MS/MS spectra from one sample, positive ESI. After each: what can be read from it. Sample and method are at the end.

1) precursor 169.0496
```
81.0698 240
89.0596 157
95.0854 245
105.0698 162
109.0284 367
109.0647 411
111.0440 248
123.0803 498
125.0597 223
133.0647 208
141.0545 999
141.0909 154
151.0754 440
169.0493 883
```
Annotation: Likely formula C8H8O4 ([M+H]+, ion C8H9O4+). Retention time: 0.7 min.
Assigned peaks: m/z 169.0493 C8H9O4+ precursor; m/z 141.0545 C7H9O3+ (loss of CO); m/z 125.0597 C7H9O2+ (loss of CO2); m/z 111.0440 C6H7O2+ (loss of C2H2O2); m/z 109.0284 C6H5O2+ (loss of C2H4O2); m/z 81.0698 C6H9+ (loss of C2O4)
Ranked candidates for C8H8O4 [M+H]+: 2,6-Dimethoxyquinone, COC1=CC(=O)C=C(OC)C1=O (0.18); 2,5-Dimethoxy-1,4-benzoquinone, COC1=CC(=O)C(OC)=CC1=O (0.14); 4,5-dimethoxycyclohexa-3,5-diene-1,2-dione, COC1=CC(=O)C(=O)C=C1OC (0.05); 3,5-dimethoxycyclohexa-3,5-diene-1,2-dione, COC1=CC(=O)C(=O)C(OC)=C1 (0.04); not listed (0.59)

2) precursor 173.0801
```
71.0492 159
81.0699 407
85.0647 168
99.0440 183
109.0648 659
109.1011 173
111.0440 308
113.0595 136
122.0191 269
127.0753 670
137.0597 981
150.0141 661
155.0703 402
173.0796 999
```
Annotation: The ion is C8H13O4+. Retention time: 0.7 min.
Assigned peaks: m/z 173.0796 C8H13O4+ precursor; m/z 155.0703 C8H11O3+ (loss of H2O); m/z 137.0597 C8H9O2+ (loss of 2 H2O); m/z 127.0753 C7H11O2+ (loss of CH2O2); m/z 113.0595 C6H9O2+ (loss of C2H4O2); m/z 111.0440 C6H7O2+ (loss of C2H6O2); m/z 109.0648 C7H9O+ (loss of CH2O2 + H2O); m/z 99.0440 C5H7O2+ (loss of C3H6O2); m/z 85.0647 C5H9O+ (loss of C3H4O3); m/z 81.0699 C6H9+ (loss of C2H4O4); m/z 71.0492 C4H7O+

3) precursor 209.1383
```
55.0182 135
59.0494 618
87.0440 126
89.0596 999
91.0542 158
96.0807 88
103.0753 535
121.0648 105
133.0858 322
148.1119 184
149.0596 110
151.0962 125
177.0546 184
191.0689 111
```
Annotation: Likely formula C9H20O5 ([M+H]+, ion C9H21O5+). Retention time: 0.9 min.
Assigned peaks: m/z 151.0962 C6H15O4+ (loss of C3H6O); m/z 121.0648 C8H9O+ (loss of CH12O4); m/z 103.0753 C5H11O2+; m/z 91.0542 C7H7+; m/z 89.0596 C4H9O2+; m/z 87.0440 C4H7O2+; m/z 59.0494 C3H7O+; m/z 55.0182 C3H3O+
Ranked candidates for C9H20O5 [M+H]+: COCCOCCOCCOCCO (0.47); not listed (0.53)

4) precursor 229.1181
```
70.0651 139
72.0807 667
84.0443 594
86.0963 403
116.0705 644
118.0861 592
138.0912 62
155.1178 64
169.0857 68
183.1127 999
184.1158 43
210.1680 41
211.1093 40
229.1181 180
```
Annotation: Likely formula C10H16N2O4 ([M+H]+, ion C10H17N2O4+). Retention time: 0.8 min.
Assigned peaks: m/z 229.1181 C10H17N2O4+ precursor; m/z 183.1127 C9H15N2O2+ (loss of CH2O2); m/z 169.0857 C9H13O3+ (loss of CH4N2O); m/z 155.1178 C8H15N2O+ (loss of C2H2O3); m/z 138.0912 C8H12NO+ (loss of C2H5NO3); m/z 118.0861 C5H12NO2+; m/z 116.0705 C5H10NO2+; m/z 86.0963 C5H12N+; m/z 84.0443 C4H6NO+; m/z 72.0807 C4H10N+; m/z 70.0651 C4H8N+
Ranked candidates for C10H16N2O4 [M+H]+: Pyroglutamylvaline, CC(C)C(NC(=O)C1CCC(=O)N1)C(=O)O (0.24); Hydroxyprolyl-Proline, O=C(O)C1CCCN1C(=O)C1CC(O)CN1 (0.03); CC(C)C(N)C(=O)N1C(=O)CCC1C(=O)O (0.03); not listed (0.70)

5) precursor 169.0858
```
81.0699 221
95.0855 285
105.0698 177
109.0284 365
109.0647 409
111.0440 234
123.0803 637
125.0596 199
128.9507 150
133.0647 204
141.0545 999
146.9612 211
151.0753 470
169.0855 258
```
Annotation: The ion is C9H13O3+. Retention time: 0.9 min.
Assigned peaks: m/z 169.0855 C9H13O3+ precursor; m/z 151.0753 C9H11O2+ (loss of H2O); m/z 141.0545 C7H9O3+ (loss of C2H4); m/z 133.0647 C9H9O+ (loss of 2 H2O); m/z 125.0596 C7H9O2+ (loss of C2H4O); m/z 123.0803 C8H11O+ (loss of CH2O2); m/z 111.0440 C6H7O2+ (loss of C3H6O); m/z 109.0647 C7H9O+ (loss of C2H4O2); m/z 109.0284 C6H5O2+ (loss of C3H8O); m/z 105.0698 C8H9+ (loss of CH2O2 + H2O); m/z 95.0855 C7H11+ (loss of C2H2O3); m/z 81.0699 C6H9+ (loss of C3H4O3)

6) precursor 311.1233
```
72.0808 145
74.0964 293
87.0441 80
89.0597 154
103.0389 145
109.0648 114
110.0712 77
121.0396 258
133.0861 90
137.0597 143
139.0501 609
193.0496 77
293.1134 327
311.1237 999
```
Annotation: Tentative composition C14H19N2O6+. Retention time: 0.7 min.
Assigned peaks: m/z 311.1237 C14H19N2O6+ precursor; m/z 293.1134 C14H17N2O5+ (loss of H2O); m/z 193.0496 C10H9O4+; m/z 139.0501 C6H7N2O2+; m/z 137.0597 C8H9O2+; m/z 121.0396 C6H5N2O+; m/z 109.0648 C7H9O+; m/z 103.0389 C4H7O3+; m/z 89.0597 C4H9O2+; m/z 87.0441 C4H7O2+; m/z 74.0964 C4H12N+; m/z 72.0808 C4H10N+

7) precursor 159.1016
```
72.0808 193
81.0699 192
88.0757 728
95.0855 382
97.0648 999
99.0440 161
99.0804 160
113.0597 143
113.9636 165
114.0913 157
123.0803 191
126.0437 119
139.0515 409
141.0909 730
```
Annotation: Likely formula C8H14O3 ([M+H]+, ion C8H15O3+). Retention time: 0.9 min.
Assigned peaks: m/z 141.0909 C8H13O2+ (loss of H2O); m/z 123.0803 C8H11O+ (loss of 2 H2O); m/z 113.0597 C6H9O2+ (loss of C2H6O); m/z 99.0804 C6H11O+ (loss of C2H4O2); m/z 99.0440 C5H7O2+ (loss of C3H8O); m/z 97.0648 C6H9O+ (loss of C2H6O2); m/z 95.0855 C7H11+ (loss of CH2O2 + H2O); m/z 81.0699 C6H9+ (loss of C2H6O3)

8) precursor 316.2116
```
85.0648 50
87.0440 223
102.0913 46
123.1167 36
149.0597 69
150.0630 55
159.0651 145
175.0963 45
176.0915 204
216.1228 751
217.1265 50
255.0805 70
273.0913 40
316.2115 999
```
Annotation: Likely formula C16H29NO5 ([M+H]+, ion C16H30NO5+). Retention time: 0.7 min.
Assigned peaks: m/z 316.2115 C16H30NO5+ precursor; m/z 216.1228 C10H18NO4+; m/z 176.0915 C7H14NO4+; m/z 175.0963 C8H15O4+; m/z 159.0651 C7H11O4+; m/z 149.0597 C9H9O2+; m/z 123.1167 C9H15+; m/z 102.0913 C5H12NO+; m/z 87.0440 C4H7O2+; m/z 85.0648 C5H9O+
Ranked candidates for C16H29NO5 [M+H]+: COC(=O)CCC(=O)OCCN1C(C)(C)CC(O)CC1(C)C (0.49); C=C(CC(=O)OC)OOCCN1C(C)(C)CC(O)CC1(C)C (0.06); COC(=O)CCC(=O)OCCN1C(C)(C)CCC(O)C1(C)C (0.03); not listed (0.42)

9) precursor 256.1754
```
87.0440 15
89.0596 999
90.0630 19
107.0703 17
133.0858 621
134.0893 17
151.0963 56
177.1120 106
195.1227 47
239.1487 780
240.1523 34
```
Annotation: pentaethylene glycol, OCCOCCOCCOCCOCCO; C10H22O6, [M+NH4]+. No standard was run. Retention time: 0.8 min.
Assigned peaks: m/z 239.1487 C10H23O6+ (loss of NH3); m/z 195.1227 C8H19O5+ (*OCCOCCOCCOCCO); m/z 177.1120 C8H17O4+ (*CCOCCOCCOCCO); m/z 151.0963 C6H15O4+ (*OCCOCCOCCO); m/z 89.0596 C4H9O2+ (*CCOCCO)
Ranked candidates for C10H22O6 [M+NH4]+: pentaethylene glycol, OCCOCCOCCOCCOCCO (0.91); not listed (0.09)

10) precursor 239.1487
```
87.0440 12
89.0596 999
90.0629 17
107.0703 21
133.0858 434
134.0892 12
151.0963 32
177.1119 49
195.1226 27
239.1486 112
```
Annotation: The ion is C10H23O6+. Likely class: Organooxygen compounds. May be an in-source fragment. Retention time: 0.8 min.
Assigned peaks: m/z 239.1486 C10H23O6+ precursor; m/z 177.1119 C8H17O4+ (loss of C2H6O2); m/z 89.0596 C4H9O2+

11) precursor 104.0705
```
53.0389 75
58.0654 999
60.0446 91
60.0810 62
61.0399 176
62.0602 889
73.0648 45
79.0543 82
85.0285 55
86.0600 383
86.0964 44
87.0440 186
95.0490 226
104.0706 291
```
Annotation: The ion is C4H10NO2+. Retention time: 0.8 min.
Assigned peaks: m/z 104.0706 C4H10NO2+ precursor; m/z 87.0440 C4H7O2+ (loss of NH3); m/z 86.0600 C4H8NO+ (loss of H2O); m/z 62.0602 C2H8NO+ (loss of C2H2O); m/z 60.0810 C3H10N+ (loss of CO2); m/z 60.0446 C2H6NO+ (loss of C2H4O); m/z 58.0654 C3H8N+ (loss of CH2O2)
Ranked candidates for C4H9NO2 [M+H]+: N-(2-Hydroxyethyl)acetamide, CC(=O)NCCO (0.20); not listed (0.80)

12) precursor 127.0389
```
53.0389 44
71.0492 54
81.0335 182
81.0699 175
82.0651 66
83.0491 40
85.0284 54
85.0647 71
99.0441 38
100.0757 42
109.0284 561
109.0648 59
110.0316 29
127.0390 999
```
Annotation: The ion is C6H7O3+. Retention time: 0.9 min.
Assigned peaks: m/z 127.0390 C6H7O3+ precursor; m/z 109.0284 C6H5O2+ (loss of H2O); m/z 99.0441 C5H7O2+ (loss of CO); m/z 85.0284 C4H5O2+ (loss of C2H2O); m/z 83.0491 C5H7O+ (loss of CO2); m/z 81.0335 C5H5O+ (loss of CH2O2); m/z 71.0492 C4H7O+ (loss of C2O2); m/z 53.0389 C4H5+ (loss of C2H2O3)

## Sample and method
Source given for the study: built environment
Mass spectrometer: Q Exactive
This injection: material: linoleum surface swab; setting: research building; method: C18 positive ESI Q Exactive Plus; extract: 50% ethanol; surface location: elevatorFloor
Dataset: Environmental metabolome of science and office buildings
